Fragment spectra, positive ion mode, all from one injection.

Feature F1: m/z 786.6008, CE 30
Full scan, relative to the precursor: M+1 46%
184.0732 / 100 (C5H15NO4P+) | 645.5829 / 11
Ion formula C44H85NO8P+; adduct and structure open. Class: Glycerophospholipids. (p = 1.00). Retention time: 16.8 min.

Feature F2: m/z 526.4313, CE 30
133.0853 / 100 | 89.0596 / 92 | 327.2018 / 34 (C14H31O8+) | 88.1120 / 29 | 97.1011 / 28 (C7H13+) | 71.0855 / 25 (C5H11+) | 111.1165 / 19 (C8H15+) | 177.1121 / 18 | 57.0698 / 14 (C4H9+) | 364.0677 / 12
Ion formula C27H60NO8+; adduct and structure open. Class: Organooxygen compounds. (p = 0.94). Retention time: 16.7 min.

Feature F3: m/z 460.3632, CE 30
159.0651 / 100 (C7H11O4+) | 383.3162 / 59 | 88.1122 / 35 | 119.0858 / 26 (C9H11+) | 95.0855 / 20 (C7H11+)
Ion formula C25H50NO6+; adduct and structure open. (p = 0.96). Retention time: 16.8 min.

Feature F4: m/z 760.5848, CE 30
619.5660 / 100 (C40H75O4+) | 299.0609 / 21 | 149.0446 / 16 (C5H9O5+) | 301.0592 / 13 | 300.0626 / 12 | 359.0270 / 12 | 184.0731 / 11 (C5H15NO4P+) | 281.0504 / 10 | 361.0267 / 9 | 95.0855 / 8 (C7H11+) | 620.5684 / 8 | 417.0357 / 8 | 283.0513 / 7 | 221.0844 / 7
Ion formula C42H83NO8P+; adduct and structure open. Class: Glycerophospholipids. (p = 0.99). Retention time: 16.6 min.

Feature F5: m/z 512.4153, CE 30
133.0860 / 100 (C6H13O3+) | 89.0596 / 85 (C4H9O2+) | 256.2622 / 48 (C16H34NO+) | 177.1123 / 34 (C8H17O4+) | 327.2018 / 31 (C14H31O8+) | 283.2625 / 26 | 241.7771 / 25 | 411.1567 / 24 | 88.1117 / 24 | 59.0606 / 22 | 474.6612 / 22
Ion formula C26H58NO8+; adduct and structure open. Class: Organooxygen compounds. (p = 0.99). Retention time: 16.6 min.

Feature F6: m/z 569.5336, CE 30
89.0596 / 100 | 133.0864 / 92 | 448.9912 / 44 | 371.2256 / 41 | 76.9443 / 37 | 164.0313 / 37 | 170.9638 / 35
No annotation. Retention time: 16.7 min.

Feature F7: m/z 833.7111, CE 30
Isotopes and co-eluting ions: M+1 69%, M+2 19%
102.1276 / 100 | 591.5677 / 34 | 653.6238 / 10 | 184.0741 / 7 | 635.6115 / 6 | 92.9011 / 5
Not annotated. Retention time: 16.8 min.

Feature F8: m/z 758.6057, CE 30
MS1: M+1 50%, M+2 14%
617.5861 / 100 (C41H77O3+) | 97.1009 / 50 (C7H13+) | 83.0854 / 34 (C6H11+) | 111.1164 / 23 (C8H15+) | 95.0853 / 11 (C7H11+) | 308.2944 / 11 (C20H38NO+) | 618.5908 / 11 | 81.0698 / 10 (C6H9+) | 85.1009 / 10 (C6H13+) | 109.1007 / 9 (C8H13+) | 125.1320 / 8 (C9H17+) | 123.1166 / 7 (C9H15+) | 335.3324 / 6 | 135.1168 / 5 (C10H15+)
[M+H]+ of PE O-38:2, C43H84NO7P. (p = 0.95). Retention time: 16.7 min.

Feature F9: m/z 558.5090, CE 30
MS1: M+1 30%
113.0590 / 100 (C6H9O2+) | 173.0812 / 53 (C8H13O4+) | 83.0489 / 31 (C5H7O+) | 85.0650 / 27 (C5H9O+) | 123.0817 / 23 | 102.1275 / 23
Ion formula C33H68NO5+; adduct and structure open. (p = 0.97). Retention time: 16.6 min.

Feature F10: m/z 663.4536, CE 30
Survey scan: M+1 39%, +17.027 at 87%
495.2657 / 100 (C30H40O4P+) | 551.3287 / 57 (C34H48O4P+) | 439.2031 / 25 (C26H32O4P+) | 607.3913 / 20 (C38H56O4P+ loss of C4H8) | 663.4567 / 8 (precursor) | 496.2703 / 7 | 383.1397 / 6 (C22H24O4P+) | 552.3273 / 6
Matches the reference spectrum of Tris(2,4-di-tert-butylphenyl)phosphate. Formula C42H63O4P, ion [M+H]+, structure CC(C)(C)c1ccc(OP(=O)(Oc2ccc(C(C)(C)C)cc2C(C)(C)C)Oc2ccc(C(C)(C)C)cc2C(C)(C)C)c(C(C)(C)C)c1. (Organic phosphoric acids and derivatives). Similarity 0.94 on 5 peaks. Retention time: 16.7 min.

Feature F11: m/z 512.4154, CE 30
89.0598 / 100 (C4H9O2+) | 133.0864 / 96 (C6H13O3+) | 256.2627 / 62 (C16H34NO+) | 59.0604 / 47 | 126.9734 / 29 | 58.9173 / 28
Ion formula C26H58NO8+; adduct and structure open. Class: Organooxygen compounds. (p = 0.96). Retention time: 16.8 min.

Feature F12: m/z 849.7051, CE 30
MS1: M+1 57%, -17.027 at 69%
184.0732 / 100 (C5H15NO4P+)
Ion formula C47H98N2O8P+; adduct and structure open. (p = 0.95). Retention time: 16.8 min.

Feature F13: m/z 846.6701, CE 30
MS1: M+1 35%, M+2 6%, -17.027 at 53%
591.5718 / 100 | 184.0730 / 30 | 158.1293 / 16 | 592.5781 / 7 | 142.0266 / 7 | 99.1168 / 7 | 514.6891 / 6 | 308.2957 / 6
Unassigned. Retention time: 16.7 min.

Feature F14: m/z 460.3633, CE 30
119.0853 / 100 (C9H11+) | 88.1119 / 97 | 159.0656 / 85 (C7H11O4+) | 383.3137 / 73 | 102.1275 / 71 | 59.0603 / 48 | 135.0813 / 38 | 256.1733 / 29 | 101.0583 / 27
Ion formula C25H50NO6+; adduct and structure open. (p = 0.96). Retention time: 16.7 min.

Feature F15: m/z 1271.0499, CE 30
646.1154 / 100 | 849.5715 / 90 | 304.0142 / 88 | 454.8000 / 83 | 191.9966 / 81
Unknown. Retention time: 16.6 min.

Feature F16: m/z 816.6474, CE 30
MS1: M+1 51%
184.0732 / 100 (C5H15NO4P+) | 86.0961 / 3
C46H91NO8P+; most likely C46H90NO8P as [M+H]+. No structure assigned. Class: Glycerophospholipids. (p = 1.00). Retention time: 16.7 min.

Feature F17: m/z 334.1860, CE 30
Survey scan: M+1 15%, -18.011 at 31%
97.0647 / 100 (C6H9O+) | 113.0595 / 92 (C6H9O2+) | 101.0600 / 80 (C5H9O2+) | 111.0803 / 63 (C7H11O+) | 88.1119 / 55 | 109.0643 / 55 (C7H9O+)
Ion formula C15H28NO7+; adduct and structure open. (p = 0.97). Retention time: 16.7 min.

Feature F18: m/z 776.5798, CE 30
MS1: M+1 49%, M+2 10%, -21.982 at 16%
184.0732 / 100 (C5H15NO4P+) | 605.5501 / 90 (C39H73O4+) | 606.5529 / 10 | 635.6154 / 9 | 617.6057 / 9 | 185.0766 / 9 | 95.0853 / 8 (C7H11+) | 167.9796 / 7 | 250.2526 / 6 (C17H32N+) | 265.2527 / 5 (C18H33O+) | 109.1009 / 5 (C8H13+) | 97.1009 / 4 (C7H13+) | 83.0855 / 4 (C6H11+) | 89.0596 / 4
[M+H]+ of PS O-36:1, C42H82NO9P. (p = 0.93). Retention time: 16.8 min.

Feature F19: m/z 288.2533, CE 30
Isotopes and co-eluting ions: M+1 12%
106.0860 / 100 (C4H12NO2+) | 88.0751 / 57 (C4H10NO+) | 227.2007 / 20 (C14H27O2+ loss of C2H7NO) | 288.2532 / 19 (precursor) | 181.8964 / 13 | 111.0810 / 11 (C7H11O+)
Lauryl diethanolamide, CCCCCCCCCCCC(=O)N(CCO)CCO or a close isomer (C16H33NO3, [M+H]+). Class: Fatty Acyls. (p = 0.98). Retention time: 16.7 min.
Ranked candidates for C16H33NO3 [M+H]+: Lauryl diethanolamide, CCCCCCCCCCCC(=O)N(CCO)CCO 0.16 | other 0.84

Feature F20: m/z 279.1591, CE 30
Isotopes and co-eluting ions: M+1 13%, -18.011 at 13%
149.0230 / 100 (C8H5O3+) | 237.9278 / 6 | 268.0363 / 5
Ion formula C16H23O4+; adduct and structure open. Class: Benzene and substituted derivatives. (p = 0.90). Retention time: 16.7 min.
Ranked candidates for C16H22O4 [M+H]+: Dibutyl phthalate, CCCCOC(=O)c1ccccc1C(=O)OCCCC 0.26 | Diisobutyl phthalate, CC(C)COC(=O)c1ccccc1C(=O)OCC(C)C 0.05 | Octyl hydrogen phthalate, CCCCCCCCOC(=O)c1ccccc1C(=O)O 0.05 | MEHP, CCCCC(CC)COC(=O)c1ccccc1C(=O)O 0.03 | other 0.61

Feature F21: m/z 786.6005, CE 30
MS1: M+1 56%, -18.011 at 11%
184.0731 / 100 (C5H15NO4P+) | 645.5813 / 19 (C42H77O4+)
Ion formula C44H85NO8P+; adduct and structure open. Class: Glycerophospholipids. (p = 1.00). Retention time: 16.7 min.

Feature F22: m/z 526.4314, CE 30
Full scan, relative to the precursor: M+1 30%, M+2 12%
133.0853 / 100 | 89.0597 / 89 | 177.1124 / 31 | 327.2010 / 24 (C14H31O8+) | 491.3087 / 14 | 182.0980 / 13
C27H60NO8+; most likely C27H56O8 as [M+NH4]+. No structure assigned. Class: Organooxygen compounds. (p = 0.97). Retention time: 16.8 min.
Ranked candidates for C27H56O8 [M+NH4]+: CCCCCCCCCCCCCOCCOCCOCCOCCOCCOCCOCCO 0.19 | CCCCCCCCCCCC(C)OCCOCCOCCOCCOCCOCCOCCO (in silico) 0.10 | other 0.71

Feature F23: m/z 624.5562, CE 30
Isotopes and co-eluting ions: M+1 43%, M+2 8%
589.5192 / 100 (C38H69O4+ loss of H2O + NH3) | 339.2897 / 44 (C21H39O3+) | 325.2742 / 39 | 268.2645 / 24 | 95.0854 / 20 (C7H11+) | 286.2738 / 15 (C17H36NO2+) | 337.2746 / 12 | 606.5829 / 11 | 250.2529 / 11 (C17H32N+) | 81.0699 / 11 (C6H9+) | 69.0699 / 10 (C5H9+) | 109.1007 / 10 (C8H13+) | 327.2908 / 10 (C23H37N+•) | 135.1170 / 10 (C10H15+)
[M+NH4]+ of DG 17:1_18:1, C38H70O5 (rule-based lipid annotation). Chain lengths come from the fragments; sn-positions and double-bond positions are open. Retention time: 16.8 min.

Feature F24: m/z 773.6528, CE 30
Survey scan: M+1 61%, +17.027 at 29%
184.0732 / 100 (C5H15NO4P+) | 632.5714 / 4
[M+H]+ of SM 39:1;O2, C44H89N2O6P (rule-based lipid annotation). Retention time: 16.6 min.

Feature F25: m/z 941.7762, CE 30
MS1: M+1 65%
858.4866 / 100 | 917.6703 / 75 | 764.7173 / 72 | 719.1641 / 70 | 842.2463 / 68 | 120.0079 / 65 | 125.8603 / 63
No annotation. Retention time: 16.6 min.

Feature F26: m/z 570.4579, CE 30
89.0598 / 100 (C4H9O2+) | 133.0858 / 87 (C6H13O3+) | 177.1122 / 26 (C8H17O4+) | 371.2219 / 18 | 465.3651 / 17
C29H64NO9+; most likely C29H60O9 as [M+NH4]+. No structure assigned. Class: Organooxygen compounds. (p = 0.95). Retention time: 16.8 min.
Ranked candidates for C29H60O9 [M+NH4]+: CCCCCCCCCCCC(C)OCCOCCOCCOCCOCCOCCOCCOCCO 0.26 | CCCCCCCCCCCCCOCCOCCOCCOCCOCCOCCOCCOCCO 0.14 | CCCCCCCCCCC(CC)OCCOCCOCCOCCOCCOCCOCCOCCO (in silico) 0.04 | CCCCCCC(CCCCCC)OCCOCCOCCOCCOCCOCCOCCOCCO (in silico) 0.03 | other 0.53

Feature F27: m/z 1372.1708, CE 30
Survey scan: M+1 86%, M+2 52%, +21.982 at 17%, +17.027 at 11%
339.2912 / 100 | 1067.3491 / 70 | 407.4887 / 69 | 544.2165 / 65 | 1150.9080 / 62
Not annotated. Retention time: 16.7 min.

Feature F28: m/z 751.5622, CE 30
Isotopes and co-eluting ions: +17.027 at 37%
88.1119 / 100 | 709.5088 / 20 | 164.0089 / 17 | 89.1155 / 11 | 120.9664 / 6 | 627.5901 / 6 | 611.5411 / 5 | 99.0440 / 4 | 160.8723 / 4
Not annotated. Retention time: 16.7 min.

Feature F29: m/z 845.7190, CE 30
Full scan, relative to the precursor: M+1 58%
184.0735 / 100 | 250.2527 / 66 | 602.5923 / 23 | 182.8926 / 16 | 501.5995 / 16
Not annotated. Retention time: 16.8 min.

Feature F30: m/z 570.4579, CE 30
89.0594 / 100 (C4H9O2+) | 133.0857 / 88 (C6H13O3+) | 177.1124 / 26 (C8H17O4+) | 371.2256 / 17 | 88.1119 / 15 | 535.4077 / 12 | 374.6940 / 12 | 343.0589 / 11 | 359.0526 / 11 | 82.9001 / 10
C29H64NO9+; most likely C29H60O9 as [M+NH4]+. No structure assigned. Class: Organooxygen compounds. (p = 0.93). Retention time: 16.7 min.
Ranked candidates for C29H60O9 [M+NH4]+: CCCCCCCCCCCC(C)OCCOCCOCCOCCOCCOCCOCCOCCO 0.26 | CCCCCCCCCCCCCOCCOCCOCCOCCOCCOCCOCCOCCO 0.14 | CCCCCCCCCCC(CC)OCCOCCOCCOCCOCCOCCOCCOCCO (in silico) 0.04 | CCCCCCC(CCCCCC)OCCOCCOCCOCCOCCOCCOCCOCCO (in silico) 0.03 | other 0.53

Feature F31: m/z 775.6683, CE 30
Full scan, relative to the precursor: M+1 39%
184.0732 / 100 (C5H15NO4P+) | 605.5476 / 5 | 185.0773 / 4
sphingomyelin; SM 39:0;O2; C44H91N2O6P; [M+H]+. Retention time: 16.7 min.

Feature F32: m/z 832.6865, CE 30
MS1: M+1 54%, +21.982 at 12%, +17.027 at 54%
652.6235 / 100 (C41H82NO4+) | 268.2629 / 50 (C17H34NO+) | 250.2526 / 22 (C17H32N+) | 634.6125 / 20 (C41H80NO3+) | 286.2740 / 19 (C17H36NO2+) | 670.6359 / 9 | 251.2368 / 8 (C17H31O+) | 184.0740 / 8 | 304.2868 / 6 | 616.6083 / 6 | 653.6420 / 6 (C42H85O4+) | 604.6068 / 5 | 238.2548 / 4 | 384.3830 / 4 (C24H50NO2+)
C47H94NO10+; most likely C47H93NO10 as [M+H]+. No structure assigned. Class: Sphingolipids. (p = 0.99). Retention time: 16.7 min.

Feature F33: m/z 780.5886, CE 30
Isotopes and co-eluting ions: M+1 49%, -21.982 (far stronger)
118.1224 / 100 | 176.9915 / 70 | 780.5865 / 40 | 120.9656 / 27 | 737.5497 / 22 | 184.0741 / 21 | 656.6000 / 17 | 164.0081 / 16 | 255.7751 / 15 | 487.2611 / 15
No annotation. Retention time: 16.8 min.

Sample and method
Organism or sample type: Caenorhabditis elegans
Instrument: Thermo Orbitrap ID-X Tribrid
Genotype: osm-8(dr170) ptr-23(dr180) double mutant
Medium: NGM plates with OP50, 51 mM NaCl
Material: whole worms (day 1 adults)
Time: day 1 adult
Method: positive mode lipidomics, C18
Sample: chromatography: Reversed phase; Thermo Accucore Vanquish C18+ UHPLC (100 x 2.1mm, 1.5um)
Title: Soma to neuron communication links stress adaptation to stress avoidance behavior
